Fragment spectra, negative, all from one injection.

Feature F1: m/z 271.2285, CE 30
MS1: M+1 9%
59.012	4	C2H3O2-
83.048	1	C5H7O-
225.222	3	C15H29O- loss of CH2O2
241.160	3
253.162	3
253.217	1	C16H29O2- loss of H2O
271.229	100
Interpretation: Ion formula C16H31O3-; adduct and structure open. May be an in-source fragment. Estimated probability 0.94. It comes off at 830 s.

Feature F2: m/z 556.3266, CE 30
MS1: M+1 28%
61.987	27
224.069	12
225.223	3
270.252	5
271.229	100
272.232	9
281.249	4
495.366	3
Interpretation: Ion formula C25H51NO10P-; adduct and structure open. Likely class: Glycerophospholipids. Estimated probability 0.96. It comes off at 832 s.

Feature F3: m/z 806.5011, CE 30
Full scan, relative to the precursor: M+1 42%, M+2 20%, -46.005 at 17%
78.958	16	O3P-
96.968	4
152.995	47	C3H6O5P-
255.233	100	C16H31O2-
256.237	8
279.234	4
281.248	3
282.251	3
283.244	3
327.234	7
391.227	10
409.237	9
627.522	4
628.526	3
Interpretation: Ion formula C44H73NO10P-; adduct and structure open. Estimated probability 0.99. It comes off at 836 s.

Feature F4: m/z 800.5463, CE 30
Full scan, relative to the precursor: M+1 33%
168.043	5
224.069	4
253.218	47	C16H29O2-
254.222	3
255.234	6
277.218	4
279.234	100
280.236	9
281.248	3
478.295	3
Interpretation: C43H79NO10P-; most likely C42H78NO8P as [M+HCOO]-. No structure assigned. Likely class: Glycerophospholipids. Estimated probability 0.98. It comes off at 837 s.

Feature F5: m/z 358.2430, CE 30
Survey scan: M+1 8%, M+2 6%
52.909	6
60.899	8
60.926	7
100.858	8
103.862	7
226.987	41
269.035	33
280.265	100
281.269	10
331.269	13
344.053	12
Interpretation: No annotation. It comes off at 837 s.

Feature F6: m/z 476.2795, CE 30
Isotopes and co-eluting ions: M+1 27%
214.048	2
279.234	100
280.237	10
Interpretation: C23H43NO7P-; most likely C23H44NO7P as [M-H]-. No structure assigned. Likely class: Glycerophospholipids. Estimated probability 1.00. It comes off at 838 s.

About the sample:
Source: Mus musculus
Acquired on: Thermo Q Exactive Orbitrap
Treatment: unilateral ischemia-reperfusion (UIR)
Method: negative mode
Strain: C57BL/6
Time: day 21 after surgery
Material: kidney
Sample: surgery: UIR
Project: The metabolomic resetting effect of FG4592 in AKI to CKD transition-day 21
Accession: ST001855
